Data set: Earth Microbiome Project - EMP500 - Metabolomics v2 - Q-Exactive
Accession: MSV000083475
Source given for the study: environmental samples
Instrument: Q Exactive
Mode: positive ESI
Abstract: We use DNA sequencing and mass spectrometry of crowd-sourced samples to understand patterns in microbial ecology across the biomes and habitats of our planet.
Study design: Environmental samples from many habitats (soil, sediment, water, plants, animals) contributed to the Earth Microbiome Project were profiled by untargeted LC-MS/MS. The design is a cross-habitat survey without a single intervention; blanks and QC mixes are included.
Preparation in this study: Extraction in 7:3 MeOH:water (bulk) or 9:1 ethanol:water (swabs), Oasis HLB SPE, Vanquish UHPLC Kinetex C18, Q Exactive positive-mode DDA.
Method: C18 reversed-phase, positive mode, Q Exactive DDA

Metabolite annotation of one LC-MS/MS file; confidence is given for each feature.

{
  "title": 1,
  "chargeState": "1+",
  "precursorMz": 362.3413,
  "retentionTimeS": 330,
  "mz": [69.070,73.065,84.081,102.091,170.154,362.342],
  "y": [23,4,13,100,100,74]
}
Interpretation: Ion formula probably C24H44NO+.
Peaks: 362.342 = C24H44NO+ (precursor) | 170.154 = C10H20NO+ (loss of C14H24) | 73.065 = C4H9O+ | 69.070 = C5H9+

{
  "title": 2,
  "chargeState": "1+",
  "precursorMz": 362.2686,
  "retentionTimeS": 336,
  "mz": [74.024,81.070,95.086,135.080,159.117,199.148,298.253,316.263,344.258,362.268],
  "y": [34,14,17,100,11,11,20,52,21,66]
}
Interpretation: The ion is C22H36NO3+.
Peaks: 362.268 = C22H36NO3+ (precursor) | 344.258 = C22H34NO2+ (loss of H2O) | 316.263 = C21H34NO+ (loss of CH2O2) | 298.253 = C21H32N+ (loss of CH2O2 + H2O) | 199.148 = C15H19+ (loss of C7H17NO3) | 159.117 = C12H15+ | 135.080 = C9H11O+ | 95.086 = C7H11+ | 81.070 = C6H9+ | 74.024 = C2H4NO2+

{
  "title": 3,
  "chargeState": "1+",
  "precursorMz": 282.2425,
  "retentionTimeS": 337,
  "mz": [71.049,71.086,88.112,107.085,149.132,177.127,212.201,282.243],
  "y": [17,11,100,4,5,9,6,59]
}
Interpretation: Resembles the [M+H-H2O]+ spectrum of 3-hydroxylauroyl amylamine (CCCCCCCCCC(O)CC(=O)NCCCCC, m/z 268.2635); the precursor differs by +O -H2. (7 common, 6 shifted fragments) That gives C17H32NO2+. Treat the relationship as a lead only.
Peaks: 282.243 = C17H32NO2+ (precursor) | 212.201 = C13H26NO+ (loss of C4H6O) | 107.085 = C8H11+ (loss of C9H21NO2) | 88.112 = C5H14N+ (loss of C12H18O2) | 71.086 = C5H11+ | 71.049 = C4H7O+

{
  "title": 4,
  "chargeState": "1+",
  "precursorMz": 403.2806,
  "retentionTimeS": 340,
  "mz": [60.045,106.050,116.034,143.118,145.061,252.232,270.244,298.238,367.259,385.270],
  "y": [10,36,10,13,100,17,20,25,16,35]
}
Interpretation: Unassigned.

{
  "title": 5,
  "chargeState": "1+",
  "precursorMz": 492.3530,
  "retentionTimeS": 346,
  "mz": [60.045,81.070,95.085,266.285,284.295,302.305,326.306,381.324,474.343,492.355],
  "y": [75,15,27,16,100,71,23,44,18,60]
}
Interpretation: Ion C25H50NO8+, likely [M+H]+ of C25H49NO8; structure open.
Peaks: 492.355 = C25H50NO8+ (precursor) | 474.343 = C25H48NO7+ (loss of H2O) | 326.306 = C20H40NO2+ (loss of C5H10O6) | 302.305 = C18H40NO2+ (loss of C7H10O6) | 284.295 = C18H38NO+ | 266.285 = C18H36N+ | 95.085 = C7H11+ | 81.070 = C6H9+ | 60.045 = C2H6NO+

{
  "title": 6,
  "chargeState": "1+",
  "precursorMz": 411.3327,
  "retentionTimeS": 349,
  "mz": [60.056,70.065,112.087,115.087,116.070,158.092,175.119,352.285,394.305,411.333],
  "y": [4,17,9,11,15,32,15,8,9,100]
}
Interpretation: [M+H]+ of C22H42N4O3. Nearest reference: FA 16:1 amide of arginine; the fit is partial. Double-bond position and branching are not determined.
Peaks: 411.333 = C22H43N4O3+ (precursor) | 352.285 = C21H38NO3+ (loss of CH5N3) | 175.119 = C6H15N4O2+ | 158.092 = C6H12N3O2+ | 116.070 = C5H10NO2+ | 115.087 = C5H11N2O+ | 112.087 = C5H10N3+ | 70.065 = C4H8N+

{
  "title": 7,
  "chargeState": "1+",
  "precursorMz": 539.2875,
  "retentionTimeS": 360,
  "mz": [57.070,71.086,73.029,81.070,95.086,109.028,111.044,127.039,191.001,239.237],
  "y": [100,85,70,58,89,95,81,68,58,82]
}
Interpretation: The ion is C25H47O10S+. Another ion of the same compound would help confirm this.
Peaks: 239.237 = C16H31O+ | 191.001 = C6H7O5S+ | 127.039 = C6H7O3+ | 111.044 = C6H7O2+ | 109.028 = C6H5O2+ | 95.086 = C7H11+ | 81.070 = C6H9+ | 73.029 = C3H5O2+ | 71.086 = C5H11+ | 57.070 = C4H9+

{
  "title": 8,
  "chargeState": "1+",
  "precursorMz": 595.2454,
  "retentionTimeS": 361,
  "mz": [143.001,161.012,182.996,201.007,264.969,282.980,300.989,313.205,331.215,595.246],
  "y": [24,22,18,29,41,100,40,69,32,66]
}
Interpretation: Unknown.

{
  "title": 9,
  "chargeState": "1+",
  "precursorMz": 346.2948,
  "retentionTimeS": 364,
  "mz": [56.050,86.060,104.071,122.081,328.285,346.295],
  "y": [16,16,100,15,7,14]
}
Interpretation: Ion C19H40NO4+, likely [M+H]+ of C19H39NO4; structure open.
Peaks: 346.295 = C19H40NO4+ (precursor) | 328.285 = C19H38NO3+ (loss of H2O) | 122.081 = C4H12NO3+ | 104.071 = C4H10NO2+ | 86.060 = C4H8NO+ | 56.050 = C3H6N+
Structure candidates for C19H39NO4 [M+H]+, most likely first: CCCCCCCCCCCCCCC(=O)NC(CO)(CO)CO 0.17 | CCCCCCCCCCCCCCC(=O)OCC(N)(CO)CO (in silico) 0.10 | [bis(2-hydroxyethyl)amino] pentadecanoate, CCCCCCCCCCCCCCC(=O)ON(CCO)CCO 0.10 | not listed 0.63

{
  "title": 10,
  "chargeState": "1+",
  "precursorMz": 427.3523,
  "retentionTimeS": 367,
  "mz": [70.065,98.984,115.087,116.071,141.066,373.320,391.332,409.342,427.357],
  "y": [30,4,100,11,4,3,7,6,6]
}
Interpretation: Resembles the [M+H]+ spectrum of FA 16:1 amide of ornithine (m/z 369.3112); the precursor differs by +C3H6O. (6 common, 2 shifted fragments) Formula C24H46N2O4, [M+H]+. The formula is firmer than the structure.
Peaks: 427.357 = C24H47N2O4+ (precursor) | 409.342 = C24H45N2O3+ (loss of H2O) | 391.332 = C24H43N2O2+ (loss of 2 H2O) | 116.071 = C5H10NO2+ | 115.087 = C5H11N2O+ | 70.065 = C4H8N+

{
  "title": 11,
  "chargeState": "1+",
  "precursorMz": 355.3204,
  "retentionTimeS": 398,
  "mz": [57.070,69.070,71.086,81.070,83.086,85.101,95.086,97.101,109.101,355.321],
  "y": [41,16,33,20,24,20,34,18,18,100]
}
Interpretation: The ion is C22H43O3+.
Peaks: 355.321 = C22H43O3+ (precursor) | 109.101 = C8H13+ | 97.101 = C7H13+ | 95.086 = C7H11+ | 85.101 = C6H13+ | 83.086 = C6H11+ | 81.070 = C6H9+ | 71.086 = C5H11+ | 69.070 = C5H9+ | 57.070 = C4H9+

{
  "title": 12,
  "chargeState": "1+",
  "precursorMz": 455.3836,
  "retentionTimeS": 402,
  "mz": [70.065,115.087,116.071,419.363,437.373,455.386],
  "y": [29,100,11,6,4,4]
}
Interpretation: Ion C26H51N2O4+, likely [M+H]+ of C26H50N2O4; structure open.
Peaks: 455.386 = C26H51N2O4+ (precursor) | 437.373 = C26H49N2O3+ (loss of H2O) | 419.363 = C26H47N2O2+ (loss of 2 H2O) | 116.071 = C5H10NO2+ | 115.087 = C5H11N2O+ | 70.065 = C4H8N+

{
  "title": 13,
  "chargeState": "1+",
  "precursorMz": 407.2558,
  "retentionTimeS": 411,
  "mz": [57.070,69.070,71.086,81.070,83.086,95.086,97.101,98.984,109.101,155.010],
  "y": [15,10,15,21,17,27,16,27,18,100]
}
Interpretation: The ion is C20H40O6P+.
Peaks: 155.010 = C3H8O5P+ | 109.101 = C8H13+ | 98.984 = H4O4P+ | 97.101 = C7H13+ | 95.086 = C7H11+ | 83.086 = C6H11+ | 81.070 = C6H9+ | 71.086 = C5H11+ | 69.070 = C5H9+ | 57.070 = C4H9+

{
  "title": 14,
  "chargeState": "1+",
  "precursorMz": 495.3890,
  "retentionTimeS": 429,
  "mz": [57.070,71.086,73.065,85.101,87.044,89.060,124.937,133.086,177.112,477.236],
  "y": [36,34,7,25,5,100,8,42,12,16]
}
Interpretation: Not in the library, but it fragments like Laureth-5 (CCCCCCCCCCCCOCCOCCOCCOCCOCCO) offset by +88.0524 = +C4H8O2. (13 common, 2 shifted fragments) Formula C26H54O8, [M+H]+. The formula is firmer than the structure.
Peaks: 177.112 = C8H17O4+ | 133.086 = C6H13O3+ | 89.060 = C4H9O2+ | 87.044 = C4H7O2+ | 85.101 = C6H13+ | 73.065 = C4H9O+ | 71.086 = C5H11+ | 57.070 = C4H9+

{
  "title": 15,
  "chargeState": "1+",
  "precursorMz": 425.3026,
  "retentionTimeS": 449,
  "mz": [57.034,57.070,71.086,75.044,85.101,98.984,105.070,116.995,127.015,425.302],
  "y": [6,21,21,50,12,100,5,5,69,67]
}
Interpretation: Ion C21H46O6P+, likely [M+H]+ of C21H45O6P; structure open.
Peaks: 425.302 = C21H46O6P+ (precursor) | 127.015 = C2H8O4P+ | 105.070 = C8H9+ | 98.984 = H4O4P+ | 85.101 = C6H13+ | 75.044 = C3H7O2+ | 71.086 = C5H11+ | 57.070 = C4H9+ | 57.034 = C3H5O+
Structure candidates for C21H45O6P [M+H]+, most likely first: CCCCCCCCCCCCCCCCOCC(O)COP(=O)(O)OCC (in silico) 0.16 | not listed 0.84

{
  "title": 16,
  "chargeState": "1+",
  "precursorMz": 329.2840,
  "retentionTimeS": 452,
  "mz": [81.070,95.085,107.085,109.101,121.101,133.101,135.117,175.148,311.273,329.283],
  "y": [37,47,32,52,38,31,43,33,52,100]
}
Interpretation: The ion is C23H37O+.
Peaks: 329.283 = C23H37O+ (precursor) | 311.273 = C23H35+ (loss of H2O) | 175.148 = C13H19+ (loss of C10H18O) | 135.117 = C10H15+ (loss of C13H22O) | 133.101 = C10H13+ (loss of C13H24O) | 121.101 = C9H13+ | 109.101 = C8H13+ | 107.085 = C8H11+ | 95.085 = C7H11+ | 81.070 = C6H9+

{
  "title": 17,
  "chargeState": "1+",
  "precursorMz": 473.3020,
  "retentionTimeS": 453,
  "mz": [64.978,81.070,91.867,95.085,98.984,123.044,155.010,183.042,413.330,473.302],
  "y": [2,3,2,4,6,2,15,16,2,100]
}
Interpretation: The ion is C30H42NaO3+. Another ion of the same compound would help confirm this.
Peaks: 473.302 = C30H42NaO3+ (precursor) | 183.042 = C10H8NaO2+ | 123.044 = C7H7O2+ | 95.085 = C7H11+ | 81.070 = C6H9+

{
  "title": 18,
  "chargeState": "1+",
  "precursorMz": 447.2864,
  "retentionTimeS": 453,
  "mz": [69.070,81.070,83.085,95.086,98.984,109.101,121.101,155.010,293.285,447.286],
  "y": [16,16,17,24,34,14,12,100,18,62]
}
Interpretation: Formula C23H43O6P ([M+H]+), rings plus double bonds: 3. No structure assigned.
Peaks: 447.286 = C23H44O6P+ (precursor) | 293.285 = C20H37O+ (loss of C3H7O5P) | 155.010 = C3H8O5P+ | 121.101 = C9H13+ | 109.101 = C8H13+ | 98.984 = H4O4P+ | 95.086 = C7H11+ | 83.085 = C6H11+ | 81.070 = C6H9+ | 69.070 = C5H9+

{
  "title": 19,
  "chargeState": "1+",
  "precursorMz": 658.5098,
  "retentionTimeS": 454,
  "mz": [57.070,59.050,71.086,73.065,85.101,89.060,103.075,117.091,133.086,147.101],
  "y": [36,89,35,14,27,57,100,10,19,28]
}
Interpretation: Ion C33H72NO11+, likely [M+NH4]+ of C33H68O11; structure open. Class: Organooxygen compounds.
Peaks: 147.101 = C7H15O3+ | 133.086 = C6H13O3+ | 117.091 = C6H13O2+ | 103.075 = C5H11O2+ | 89.060 = C4H9O2+ | 85.101 = C6H13+ | 73.065 = C4H9O+ | 71.086 = C5H11+ | 59.050 = C3H7O+ | 57.070 = C4H9+
Structure candidates for C33H68O11 [M+NH4]+, most likely first: CCCCCCCCCCCCOCCOCCOCCOCCOCCOCCOCCOCCOCCOCCOC 0.50 | CCCCCCCCCCCCOCCOCCCOCCOCCOCCOCCOCCOCCOCCOCCO 0.07 | CCCCCCCCCCCCOCCOCCOCCOCCOCCOCCOCCOCCOCCOCCCO 0.03 | not listed 0.40

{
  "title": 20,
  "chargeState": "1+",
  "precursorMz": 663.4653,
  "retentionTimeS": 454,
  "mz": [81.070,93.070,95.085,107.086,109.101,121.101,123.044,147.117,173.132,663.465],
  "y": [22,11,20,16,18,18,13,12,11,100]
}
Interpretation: Ion C33H68NaO11+, likely [M+Na]+ of C33H68O11; structure open. Another ion of the same compound would help confirm this.
Peaks: 663.465 = C33H68NaO11+ (precursor) | 173.132 = C13H17+ | 147.117 = C11H15+ | 123.044 = C7H7O2+ | 121.101 = C9H13+ | 109.101 = C8H13+ | 107.086 = C8H11+ | 95.085 = C7H11+ | 93.070 = C7H9+ | 81.070 = C6H9+

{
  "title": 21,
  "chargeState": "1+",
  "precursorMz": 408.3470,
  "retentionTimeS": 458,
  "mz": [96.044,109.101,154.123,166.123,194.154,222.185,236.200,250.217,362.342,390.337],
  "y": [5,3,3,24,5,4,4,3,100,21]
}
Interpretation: Ion C25H46NO3+, likely [M+H]+ of C25H45NO3; structure open.
Peaks: 390.337 = C25H44NO2+ (loss of H2O) | 362.342 = C24H44NO+ (loss of CH2O2) | 194.154 = C12H20NO+ | 166.123 = C10H16NO+ | 96.044 = C5H6NO+

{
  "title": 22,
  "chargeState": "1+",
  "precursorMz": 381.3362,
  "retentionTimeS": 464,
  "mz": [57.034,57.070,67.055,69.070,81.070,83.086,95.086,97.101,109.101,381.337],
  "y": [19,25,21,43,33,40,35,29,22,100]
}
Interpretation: The ion is C24H45O3+.
Peaks: 381.337 = C24H45O3+ (precursor) | 109.101 = C8H13+ | 97.101 = C7H13+ | 95.086 = C7H11+ | 83.086 = C6H11+ | 81.070 = C6H9+ | 69.070 = C5H9+ | 67.055 = C5H7+ | 57.070 = C4H9+ | 57.034 = C3H5O+

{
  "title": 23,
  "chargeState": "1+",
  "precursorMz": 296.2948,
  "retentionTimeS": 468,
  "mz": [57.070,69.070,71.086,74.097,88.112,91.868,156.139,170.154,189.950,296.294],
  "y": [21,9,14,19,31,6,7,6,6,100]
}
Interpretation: The ion is C19H38NO+.
Peaks: 296.294 = C19H38NO+ (precursor) | 170.154 = C10H20NO+ (loss of C9H18) | 156.139 = C9H18NO+ (loss of C10H20) | 88.112 = C5H14N+ | 74.097 = C4H12N+ | 71.086 = C5H11+ | 69.070 = C5H9+ | 57.070 = C4H9+

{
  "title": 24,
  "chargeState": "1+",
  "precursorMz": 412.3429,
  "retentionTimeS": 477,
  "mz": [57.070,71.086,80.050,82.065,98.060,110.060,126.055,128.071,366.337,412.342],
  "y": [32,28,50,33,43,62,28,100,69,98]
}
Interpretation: Ion formula probably C24H46NO4+. Another ion of the same compound would help confirm this.
Peaks: 412.342 = C24H46NO4+ (precursor) | 366.337 = C23H44NO2+ (loss of CH2O2) | 128.071 = C6H10NO2+ | 126.055 = C6H8NO2+ | 110.060 = C6H8NO+ | 98.060 = C5H8NO+ | 82.065 = C5H8N+ | 80.050 = C5H6N+ | 71.086 = C5H11+ | 57.070 = C4H9+

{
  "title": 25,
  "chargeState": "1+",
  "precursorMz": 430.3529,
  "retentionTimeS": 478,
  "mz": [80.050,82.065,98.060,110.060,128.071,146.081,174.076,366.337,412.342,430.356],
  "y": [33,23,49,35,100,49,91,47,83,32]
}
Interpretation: Ion C24H48NO5+, likely [M+H]+ of C24H47NO5; structure open.
Peaks: 430.356 = C24H48NO5+ (precursor) | 412.342 = C24H46NO4+ (loss of H2O) | 366.337 = C23H44NO2+ (loss of CH2O2 + H2O) | 174.076 = C7H12NO4+ | 146.081 = C6H12NO3+ | 128.071 = C6H10NO2+ | 110.060 = C6H8NO+ | 98.060 = C5H8NO+ | 82.065 = C5H8N+ | 80.050 = C5H6N+

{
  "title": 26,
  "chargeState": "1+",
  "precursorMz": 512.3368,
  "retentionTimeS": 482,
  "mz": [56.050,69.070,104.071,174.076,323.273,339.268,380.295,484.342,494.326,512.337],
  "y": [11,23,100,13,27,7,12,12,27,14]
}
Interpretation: The ion is C31H46NO5+.
Peaks: 512.337 = C31H46NO5+ (precursor) | 494.326 = C31H44NO4+ (loss of H2O) | 484.342 = C30H46NO4+ (loss of CO) | 380.295 = C26H38NO+ (loss of C5H8O4) | 339.268 = C24H35O+ (loss of C7H11NO4) | 323.273 = C24H35+ (loss of C7H11NO5) | 174.076 = C7H12NO4+ | 104.071 = C4H10NO2+ | 69.070 = C5H9+ | 56.050 = C3H6N+

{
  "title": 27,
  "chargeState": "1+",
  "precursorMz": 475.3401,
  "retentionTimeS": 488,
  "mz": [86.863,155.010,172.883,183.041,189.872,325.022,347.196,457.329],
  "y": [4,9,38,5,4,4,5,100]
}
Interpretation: Not annotated.

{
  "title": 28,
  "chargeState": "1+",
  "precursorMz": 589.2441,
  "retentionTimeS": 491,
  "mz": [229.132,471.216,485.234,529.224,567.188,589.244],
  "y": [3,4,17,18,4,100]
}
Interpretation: No confident match or formula.

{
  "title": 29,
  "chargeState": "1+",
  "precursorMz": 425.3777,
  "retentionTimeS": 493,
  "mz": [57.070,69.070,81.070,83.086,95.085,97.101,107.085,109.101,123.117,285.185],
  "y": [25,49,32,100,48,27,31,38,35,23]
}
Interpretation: The ion is C30H49O+.
Peaks: 123.117 = C9H15+ | 109.101 = C8H13+ | 107.085 = C8H11+ | 97.101 = C7H13+ | 95.085 = C7H11+ | 83.086 = C6H11+ | 81.070 = C6H9+ | 69.070 = C5H9+ | 57.070 = C4H9+

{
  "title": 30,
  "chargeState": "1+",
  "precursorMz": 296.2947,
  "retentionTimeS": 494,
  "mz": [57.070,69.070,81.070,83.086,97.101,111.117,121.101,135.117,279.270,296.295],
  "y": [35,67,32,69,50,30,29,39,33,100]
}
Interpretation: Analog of FA 18:1 amide; mass difference +14.0157, +CH2. (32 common, 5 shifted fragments) Likely C19H37NO, observed as [M+H]+. Reads as one more CH2 (methylated form or homolog).
Peaks: 296.295 = C19H38NO+ (precursor) | 279.270 = C19H35O+ (loss of NH3) | 135.117 = C10H15+ (loss of C9H23NO) | 121.101 = C9H13+ (loss of C10H25NO) | 111.117 = C8H15+ (loss of C11H23NO) | 97.101 = C7H13+ (loss of C12H25NO) | 83.086 = C6H11+ | 81.070 = C6H9+ | 69.070 = C5H9+ | 57.070 = C4H9+

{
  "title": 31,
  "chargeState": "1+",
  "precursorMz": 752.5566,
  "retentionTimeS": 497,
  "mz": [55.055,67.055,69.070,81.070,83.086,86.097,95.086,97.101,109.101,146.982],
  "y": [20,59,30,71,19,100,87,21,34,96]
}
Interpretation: C41H80NNaO7P+ fits the precursor and fragments; [M+Na]+ of C41H80NO7P. Structure not assigned.
Peaks: 146.982 = C2H5NaO4P+ | 109.101 = C8H13+ | 97.101 = C7H13+ | 95.086 = C7H11+ | 86.097 = C5H12N+ | 83.086 = C6H11+ | 81.070 = C6H9+ | 69.070 = C5H9+ | 67.055 = C5H7+ | 55.055 = C4H7+

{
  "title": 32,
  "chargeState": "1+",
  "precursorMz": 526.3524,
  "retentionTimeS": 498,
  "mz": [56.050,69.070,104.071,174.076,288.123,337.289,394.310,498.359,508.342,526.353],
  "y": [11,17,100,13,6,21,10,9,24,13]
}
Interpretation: Ion formula probably C32H48NO5+.
Peaks: 526.353 = C32H48NO5+ (precursor) | 508.342 = C32H46NO4+ (loss of H2O) | 498.359 = C31H48NO4+ (loss of CO) | 394.310 = C27H40NO+ (loss of C5H8O4) | 337.289 = C25H37+ (loss of C7H11NO5) | 288.123 = C16H18NO4+ | 174.076 = C7H12NO4+ | 104.071 = C4H10NO2+ | 69.070 = C5H9+ | 56.050 = C3H6N+

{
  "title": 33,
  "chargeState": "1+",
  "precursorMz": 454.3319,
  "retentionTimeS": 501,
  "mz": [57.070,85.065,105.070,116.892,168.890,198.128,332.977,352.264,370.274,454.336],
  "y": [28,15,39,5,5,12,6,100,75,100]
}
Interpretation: Unknown.

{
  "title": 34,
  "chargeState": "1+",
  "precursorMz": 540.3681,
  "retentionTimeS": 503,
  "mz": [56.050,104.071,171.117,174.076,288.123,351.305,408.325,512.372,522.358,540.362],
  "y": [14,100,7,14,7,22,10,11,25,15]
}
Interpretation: The ion is C33H50NO5+.
Peaks: 522.358 = C33H48NO4+ (loss of H2O) | 512.372 = C32H50NO4+ (loss of CO) | 408.325 = C28H42NO+ (loss of C5H8O4) | 351.305 = C26H39+ (loss of C7H11NO5) | 288.123 = C16H18NO4+ | 174.076 = C7H12NO4+ | 171.117 = C13H15+ | 104.071 = C4H10NO2+ | 56.050 = C3H6N+

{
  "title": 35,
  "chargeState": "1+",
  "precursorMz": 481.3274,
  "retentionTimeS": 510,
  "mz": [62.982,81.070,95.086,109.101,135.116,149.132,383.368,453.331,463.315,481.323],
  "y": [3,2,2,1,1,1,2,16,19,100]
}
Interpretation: Unknown.

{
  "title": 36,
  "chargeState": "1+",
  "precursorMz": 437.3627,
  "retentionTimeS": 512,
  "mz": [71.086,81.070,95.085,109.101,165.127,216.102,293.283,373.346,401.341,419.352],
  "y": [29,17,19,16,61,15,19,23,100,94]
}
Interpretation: The ion is C27H49O4+.
Peaks: 419.352 = C27H47O3+ (loss of H2O) | 401.341 = C27H45O2+ (loss of 2 H2O) | 373.346 = C26H45O+ (loss of CH2O2 + H2O) | 293.283 = C20H37O+ (loss of C7H12O3) | 165.127 = C11H17O+ | 109.101 = C8H13+ | 95.085 = C7H11+ | 81.070 = C6H9+ | 71.086 = C5H11+

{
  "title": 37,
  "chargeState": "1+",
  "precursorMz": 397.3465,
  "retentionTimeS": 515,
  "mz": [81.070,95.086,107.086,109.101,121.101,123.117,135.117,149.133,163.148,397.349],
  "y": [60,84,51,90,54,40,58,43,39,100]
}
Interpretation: Level 3: C28H44O | [M+H]+ | ergocalciferol or isomer | C=C1CCC(O)CC1=CC=C1CCCC2(C)C1CCC2C(C)C=CC(C)C(C)C Ambiguous: Ergosterol (CC(C)C(C)C=CC(C)C1CCC2C3=CC=C4CC(O)CCC4(C)C3CCC21C) fits too.
Peaks: 397.349 = C28H45O+ (precursor) | 149.133 = C11H17+ | 135.117 = C10H15+ | 123.117 = C9H15+ | 121.101 = C9H13+ | 109.101 = C8H13+ | 107.086 = C8H11+ | 95.086 = C7H11+ | 81.070 = C6H9+

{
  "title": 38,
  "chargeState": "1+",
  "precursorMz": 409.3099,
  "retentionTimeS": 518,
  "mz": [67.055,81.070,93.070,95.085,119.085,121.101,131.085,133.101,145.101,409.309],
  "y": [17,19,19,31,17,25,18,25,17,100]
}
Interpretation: Level 3: related to the [M+H-H2O]+ ion of enoxolone, CC1(C(=O)O)CCC2(C)CCC3(C)C(=CC(=O)C4C5(C)CCC(O)C(C)(C)C5CCC43C)C2C1, with -C2H4O (-44.0262 Da). (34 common, 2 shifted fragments) That gives C28H41O2+. The link is tentative.
Peaks: 409.309 = C28H41O2+ (precursor) | 145.101 = C11H13+ | 133.101 = C10H13+ | 131.085 = C10H11+ | 121.101 = C9H13+ | 119.085 = C9H11+ | 95.085 = C7H11+ | 93.070 = C7H9+ | 81.070 = C6H9+ | 67.055 = C5H7+
